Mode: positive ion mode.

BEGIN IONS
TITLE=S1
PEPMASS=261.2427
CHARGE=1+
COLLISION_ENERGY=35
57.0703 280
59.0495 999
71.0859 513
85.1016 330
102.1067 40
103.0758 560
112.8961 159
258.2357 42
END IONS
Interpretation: Likely formula C15H32O3 ([M+H]+, ion C15H33O3+). Class: Organooxygen compounds. Retention time: 14.7 min.
Possible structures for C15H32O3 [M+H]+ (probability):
- 1-[2-(2-methoxyethoxy)ethoxy]decane, CCCCCCCCCCOCCOCCOC 45%
- something else 55%
Annotated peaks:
- 103.0758 = C5H11O2+ (C10H22O lost)
- 85.1016 = C6H13+ (C9H20O3 lost)
- 71.0859 = C5H11+ (C10H22O3 lost)
- 59.0495 = C3H7O+
- 57.0703 = C4H9+

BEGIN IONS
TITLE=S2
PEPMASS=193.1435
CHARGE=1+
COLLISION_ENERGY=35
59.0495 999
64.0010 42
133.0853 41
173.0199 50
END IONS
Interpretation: Composition C9H21O4+; not identified further. Retention time: 14.7 min.
Annotated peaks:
- 59.0495 = C3H7O+ (C6H14O3 lost)

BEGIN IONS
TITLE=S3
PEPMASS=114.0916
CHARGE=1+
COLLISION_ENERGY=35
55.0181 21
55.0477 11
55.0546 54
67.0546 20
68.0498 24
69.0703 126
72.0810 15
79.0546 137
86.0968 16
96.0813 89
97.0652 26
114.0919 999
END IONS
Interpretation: Composition C6H12NO+; not identified further. Retention time: 14.7 min.
Annotated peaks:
- 114.0919 = precursor
- 97.0652 = C6H9O+ (NH3 lost)
- 96.0813 = C6H10N+ (H2O lost)
- 86.0968 = C5H12N+ (CO lost)
- 79.0546 = C6H7+ (H2O + NH3 lost)
- 72.0810 = C4H10N+ (C2H2O lost)
- 69.0703 = C5H9+ (CH3NO lost)
- 68.0498 = C4H6N+ (C2H6O lost)
- 67.0546 = C5H7+ (CH5NO lost)
- 55.0546 = C4H7+ (C2H5NO lost)
- 55.0181 = C3H3O+ (C3H9N lost)

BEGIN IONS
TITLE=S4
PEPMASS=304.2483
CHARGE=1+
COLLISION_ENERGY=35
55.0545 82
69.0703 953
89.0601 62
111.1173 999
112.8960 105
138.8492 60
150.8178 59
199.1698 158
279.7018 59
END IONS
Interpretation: Best structure, with high confidence: 2,2,4-Trimethyl-1,3-pentadienol diisobutyrate, CC(C)C(=O)OCC(C)(C)C(OC(=O)C(C)C)C(C)C (C16H30O4, [M+NH4]+). Class: Carboxylic acids and derivatives. Retention time: 14.7 min.
Possible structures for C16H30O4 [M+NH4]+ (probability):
- 2,2,4-Trimethyl-1,3-pentadienol diisobutyrate, CC(C)C(=O)OCC(C)(C)C(OC(=O)C(C)C)C(C)C 90%
- something else 10%
Annotated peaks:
- 199.1698 = C12H23O2+ (C4H11NO2 lost)
- 111.1173 = C8H15+ (C8H19NO4 lost)
- 69.0703 = C5H9+
- 55.0545 = C4H7+

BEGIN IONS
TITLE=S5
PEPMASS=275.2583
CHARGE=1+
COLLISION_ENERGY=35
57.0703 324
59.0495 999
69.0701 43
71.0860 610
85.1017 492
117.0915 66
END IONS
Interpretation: Likely formula C16H34O3 ([M+H]+, ion C16H35O3+). Retention time: 14.7 min.
Possible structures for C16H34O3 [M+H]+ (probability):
- 1-(1-decoxypropan-2-yloxy)propan-2-ol, CCCCCCCCCCOCC(C)OCC(C)O 11%
- CC(C)CCCC(C)CCOCC(C)OCC(C)O (in silico) 8%
- something else 81%
Annotated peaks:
- 117.0915 = C6H13O2+ (C10H22O lost)
- 85.1017 = C6H13+ (C10H22O3 lost)
- 71.0860 = C5H11+
- 69.0701 = C5H9+
- 59.0495 = C3H7O+
- 57.0703 = C4H9+

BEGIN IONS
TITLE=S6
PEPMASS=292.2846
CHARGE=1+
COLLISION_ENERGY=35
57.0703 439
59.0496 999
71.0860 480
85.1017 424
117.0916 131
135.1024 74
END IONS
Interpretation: Likely formula C16H34O3 ([M+NH4]+, ion C16H38NO3+). Retention time: 14.7 min.
Annotated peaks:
- 135.1024 = C6H15O3+ (C10H23N lost)
- 117.0916 = C6H13O2+ (C10H25NO lost)
- 85.1017 = C6H13+
- 71.0860 = C5H11+
- 59.0496 = C3H7O+
- 57.0703 = C4H9+

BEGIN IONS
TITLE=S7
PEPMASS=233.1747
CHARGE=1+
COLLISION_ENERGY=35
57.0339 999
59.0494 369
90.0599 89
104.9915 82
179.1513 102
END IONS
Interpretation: Composition C12H25O4+; not identified further. Retention time: 14.7 min.
Possible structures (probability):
- Tetrapropylene glycol, CC(O)COC(C)COC(C)COC(C)CO as [M+H-H2O]+ 5%
- 3-[3-(3-prop-2-enoxypropoxy)propoxy]propan-1-ol, C=CCOCCCOCCCOCCCO as [M+H]+ 4%
- CC=COC(C)COCC(C)OCC(C)O as [M+H]+ (in silico) 3%
- something else 88%
Annotated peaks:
- 59.0494 = C3H7O+ (C9H18O3 lost)
- 57.0339 = C3H5O+ (C9H20O3 lost)

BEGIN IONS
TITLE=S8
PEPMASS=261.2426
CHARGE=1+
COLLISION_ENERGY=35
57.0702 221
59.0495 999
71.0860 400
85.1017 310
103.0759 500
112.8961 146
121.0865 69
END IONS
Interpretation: Likely formula C15H32O3 ([M+H]+, ion C15H33O3+). Class: Organooxygen compounds. Retention time: 14.7 min.
Possible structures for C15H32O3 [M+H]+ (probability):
- 1-[2-(2-methoxyethoxy)ethoxy]decane, CCCCCCCCCCOCCOCCOC 45%
- something else 55%
Annotated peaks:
- 121.0865 = C5H13O3+ (C10H20 lost)
- 103.0759 = C5H11O2+ (C10H22O lost)
- 85.1017 = C6H13+ (C9H20O3 lost)
- 71.0860 = C5H11+ (C10H22O3 lost)
- 59.0495 = C3H7O+
- 57.0702 = C4H9+

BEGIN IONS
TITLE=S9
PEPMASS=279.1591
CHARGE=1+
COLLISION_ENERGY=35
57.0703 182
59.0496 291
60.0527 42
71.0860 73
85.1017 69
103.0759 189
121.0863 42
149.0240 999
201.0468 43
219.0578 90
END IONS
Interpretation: Composition C16H23O4+; not identified further. Class: Benzene and substituted derivatives. Retention time: 14.7 min.
Possible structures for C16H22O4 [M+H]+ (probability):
- Octyl hydrogen phthalate, CCCCCCCCOC(=O)c1ccccc1C(=O)O 16%
- Diisobutyl phthalate, CC(C)COC(=O)c1ccccc1C(=O)OCC(C)C 6%
- Dibutyl phthalate, CCCCOC(=O)c1ccccc1C(=O)OCCCC 6%
- something else 72%
Annotated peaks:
- 149.0240 = C8H5O3+ (C8H18O lost)
- 121.0863 = C5H13O3+ (C11H10O lost)
- 103.0759 = C5H11O2+ (C11H12O2 lost)
- 85.1017 = C6H13+ (C10H10O4 lost)
- 71.0860 = C5H11+
- 59.0496 = C3H7O+
- 57.0703 = C4H9+

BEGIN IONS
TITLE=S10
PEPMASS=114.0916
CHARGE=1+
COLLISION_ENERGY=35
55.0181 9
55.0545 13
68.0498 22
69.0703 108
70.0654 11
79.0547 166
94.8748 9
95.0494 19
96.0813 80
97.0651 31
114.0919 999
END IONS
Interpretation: Composition C6H12NO+; not identified further. Retention time: 14.8 min.
Annotated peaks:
- 114.0919 = precursor
- 97.0651 = C6H9O+ (NH3 lost)
- 96.0813 = C6H10N+ (H2O lost)
- 79.0547 = C6H7+ (H2O + NH3 lost)
- 70.0654 = C4H8N+ (C2H4O lost)
- 69.0703 = C5H9+ (CH3NO lost)
- 68.0498 = C4H6N+ (C2H6O lost)
- 55.0545 = C4H7+ (C2H5NO lost)
- 55.0181 = C3H3O+ (C3H9N lost)

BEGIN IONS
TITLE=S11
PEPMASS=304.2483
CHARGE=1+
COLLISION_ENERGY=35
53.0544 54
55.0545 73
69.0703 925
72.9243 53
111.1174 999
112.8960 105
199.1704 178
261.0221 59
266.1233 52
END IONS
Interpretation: Best structure, with high confidence: 2,2,4-Trimethyl-1,3-pentadienol diisobutyrate, CC(C)C(=O)OCC(C)(C)C(OC(=O)C(C)C)C(C)C (C16H30O4, [M+NH4]+). Class: Carboxylic acids and derivatives. Retention time: 14.8 min.
Possible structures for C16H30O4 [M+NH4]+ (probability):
- 2,2,4-Trimethyl-1,3-pentadienol diisobutyrate, CC(C)C(=O)OCC(C)(C)C(OC(=O)C(C)C)C(C)C 91%
- something else 9%
Annotated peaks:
- 199.1704 = C12H23O2+ (C4H11NO2 lost)
- 111.1174 = C8H15+ (C8H19NO4 lost)
- 69.0703 = C5H9+
- 55.0545 = C4H7+

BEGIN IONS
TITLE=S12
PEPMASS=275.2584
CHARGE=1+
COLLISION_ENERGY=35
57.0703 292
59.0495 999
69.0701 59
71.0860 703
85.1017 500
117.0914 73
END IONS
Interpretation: Likely formula C16H34O3 ([M+H]+, ion C16H35O3+). Retention time: 14.8 min.
Possible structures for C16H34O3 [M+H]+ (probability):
- 1-(1-decoxypropan-2-yloxy)propan-2-ol, CCCCCCCCCCOCC(C)OCC(C)O 11%
- CC(C)CCCC(C)CCOCC(C)OCC(C)O (in silico) 8%
- something else 81%
Annotated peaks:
- 117.0914 = C6H13O2+ (C10H22O lost)
- 85.1017 = C6H13+ (C10H22O3 lost)
- 71.0860 = C5H11+
- 69.0701 = C5H9+
- 59.0495 = C3H7O+
- 57.0703 = C4H9+

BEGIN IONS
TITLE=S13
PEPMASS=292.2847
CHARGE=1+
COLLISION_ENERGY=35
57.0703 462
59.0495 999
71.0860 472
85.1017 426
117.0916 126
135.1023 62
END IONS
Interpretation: Likely formula C16H34O3 ([M+NH4]+, ion C16H38NO3+). Retention time: 14.8 min.
Annotated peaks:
- 135.1023 = C6H15O3+ (C10H23N lost)
- 117.0916 = C6H13O2+ (C10H25NO lost)
- 85.1017 = C6H13+
- 71.0860 = C5H11+
- 59.0495 = C3H7O+
- 57.0703 = C4H9+

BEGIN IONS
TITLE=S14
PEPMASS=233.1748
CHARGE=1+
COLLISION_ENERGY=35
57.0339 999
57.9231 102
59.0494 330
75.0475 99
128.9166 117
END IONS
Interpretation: Composition C12H25O4+; not identified further. Retention time: 14.8 min.
Possible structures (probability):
- Tetrapropylene glycol, CC(O)COC(C)COC(C)COC(C)CO as [M+H-H2O]+ 7%
- CC=COC(C)COCC(C)OCC(C)O as [M+H]+ (in silico) 4%
- 3-[5-(2-methoxyethoxy)hexan-3-yloxy]propanal, CCC(CC(C)OCCOC)OCCC=O as [M+H]+ 3%
- something else 86%
Annotated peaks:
- 59.0494 = C3H7O+ (C9H18O3 lost)
- 57.0339 = C3H5O+ (C9H20O3 lost)

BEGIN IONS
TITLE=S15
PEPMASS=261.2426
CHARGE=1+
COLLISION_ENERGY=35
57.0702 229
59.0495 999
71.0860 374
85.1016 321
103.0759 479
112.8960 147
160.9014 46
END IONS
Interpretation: Likely formula C15H32O3 ([M+H]+, ion C15H33O3+). Class: Organooxygen compounds. Retention time: 14.8 min.
Possible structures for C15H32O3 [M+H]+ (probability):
- 1-[2-(2-methoxyethoxy)ethoxy]decane, CCCCCCCCCCOCCOCCOC 45%
- something else 55%
Annotated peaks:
- 103.0759 = C5H11O2+ (C10H22O lost)
- 85.1016 = C6H13+ (C9H20O3 lost)
- 71.0860 = C5H11+ (C10H22O3 lost)
- 59.0495 = C3H7O+
- 57.0702 = C4H9+

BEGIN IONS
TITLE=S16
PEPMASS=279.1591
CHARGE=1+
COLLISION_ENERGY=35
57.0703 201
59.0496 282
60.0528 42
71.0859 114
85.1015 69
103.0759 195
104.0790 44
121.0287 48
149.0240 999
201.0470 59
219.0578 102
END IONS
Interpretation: Composition C16H23O4+; not identified further. Class: Benzene and substituted derivatives. Retention time: 14.8 min.
Possible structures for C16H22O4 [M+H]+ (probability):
- Octyl hydrogen phthalate, CCCCCCCCOC(=O)c1ccccc1C(=O)O 16%
- Diisobutyl phthalate, CC(C)COC(=O)c1ccccc1C(=O)OCC(C)C 6%
- Dibutyl phthalate, CCCCOC(=O)c1ccccc1C(=O)OCCCC 6%
- something else 72%
Annotated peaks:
- 149.0240 = C8H5O3+ (C8H18O lost)
- 121.0287 = C7H5O2+ (C9H18O2 lost)
- 103.0759 = C5H11O2+ (C11H12O2 lost)
- 85.1015 = C6H13+ (C10H10O4 lost)
- 71.0859 = C5H11+
- 59.0496 = C3H7O+
- 57.0703 = C4H9+

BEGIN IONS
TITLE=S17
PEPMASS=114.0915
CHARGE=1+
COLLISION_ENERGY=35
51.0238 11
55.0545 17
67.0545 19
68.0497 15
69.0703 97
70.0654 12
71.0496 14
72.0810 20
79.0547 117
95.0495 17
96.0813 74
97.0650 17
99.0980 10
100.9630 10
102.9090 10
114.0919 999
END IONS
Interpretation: Composition C6H12NO+; not identified further. Retention time: 14.9 min.
Annotated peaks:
- 114.0919 = precursor
- 97.0650 = C6H9O+ (NH3 lost)
- 96.0813 = C6H10N+ (H2O lost)
- 79.0547 = C6H7+ (H2O + NH3 lost)
- 72.0810 = C4H10N+ (C2H2O lost)
- 71.0496 = C4H7O+ (C2H5N lost)
- 70.0654 = C4H8N+ (C2H4O lost)
- 69.0703 = C5H9+ (CH3NO lost)
- 68.0497 = C4H6N+ (C2H6O lost)
- 67.0545 = C5H7+ (CH5NO lost)
- 55.0545 = C4H7+ (C2H5NO lost)
- 51.0238 = C4H3+ (C2H9NO lost)

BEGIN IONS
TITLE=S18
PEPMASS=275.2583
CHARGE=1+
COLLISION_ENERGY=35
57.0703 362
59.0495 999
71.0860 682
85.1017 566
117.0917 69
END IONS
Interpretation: Likely formula C16H34O3 ([M+H]+, ion C16H35O3+). Retention time: 14.9 min.
Possible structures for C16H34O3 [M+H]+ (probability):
- 1-(1-decoxypropan-2-yloxy)propan-2-ol, CCCCCCCCCCOCC(C)OCC(C)O 11%
- CC(C)CCCC(C)CCOCC(C)OCC(C)O (in silico) 8%
- something else 81%
Annotated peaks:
- 117.0917 = C6H13O2+ (C10H22O lost)
- 85.1017 = C6H13+ (C10H22O3 lost)
- 71.0860 = C5H11+
- 59.0495 = C3H7O+
- 57.0703 = C4H9+

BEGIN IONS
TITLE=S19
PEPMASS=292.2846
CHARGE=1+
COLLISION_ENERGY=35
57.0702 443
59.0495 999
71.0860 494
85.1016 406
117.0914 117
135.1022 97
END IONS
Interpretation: Likely formula C16H34O3 ([M+NH4]+, ion C16H38NO3+). Retention time: 14.9 min.
Annotated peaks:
- 135.1022 = C6H15O3+ (C10H23N lost)
- 117.0914 = C6H13O2+ (C10H25NO lost)
- 85.1016 = C6H13+
- 71.0860 = C5H11+
- 59.0495 = C3H7O+
- 57.0702 = C4H9+

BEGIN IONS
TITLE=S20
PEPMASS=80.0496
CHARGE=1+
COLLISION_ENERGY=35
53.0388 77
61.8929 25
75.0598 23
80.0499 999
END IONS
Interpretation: Composition C5H6N+; not identified further. Retention time: 14.9 min.
Annotated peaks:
- 80.0499 = precursor
- 53.0388 = C4H5+ (HCN lost)

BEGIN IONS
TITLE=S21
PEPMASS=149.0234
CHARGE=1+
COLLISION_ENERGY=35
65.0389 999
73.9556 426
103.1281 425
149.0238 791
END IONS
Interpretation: Composition C8H5O3+; not identified further. Retention time: 14.9 min.
Annotated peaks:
- 149.0238 = precursor
- 65.0389 = C5H5+ (C3O3 lost)

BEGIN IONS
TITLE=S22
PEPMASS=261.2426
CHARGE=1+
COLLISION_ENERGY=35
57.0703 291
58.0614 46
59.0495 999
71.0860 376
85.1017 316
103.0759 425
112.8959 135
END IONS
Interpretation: Likely formula C15H32O3 ([M+H]+, ion C15H33O3+). Class: Organooxygen compounds. Retention time: 14.9 min.
Possible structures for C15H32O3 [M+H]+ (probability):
- 1-[2-(2-methoxyethoxy)ethoxy]decane, CCCCCCCCCCOCCOCCOC 45%
- something else 55%
Annotated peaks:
- 103.0759 = C5H11O2+ (C10H22O lost)
- 85.1017 = C6H13+ (C9H20O3 lost)
- 71.0860 = C5H11+ (C10H22O3 lost)
- 59.0495 = C3H7O+
- 57.0703 = C4H9+

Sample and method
Species: Vibrio cholerae
MS platform: Thermo Fusion Orbitrap
Method: hilic pos
Strain: N16961 background
Material: bacterial cells
This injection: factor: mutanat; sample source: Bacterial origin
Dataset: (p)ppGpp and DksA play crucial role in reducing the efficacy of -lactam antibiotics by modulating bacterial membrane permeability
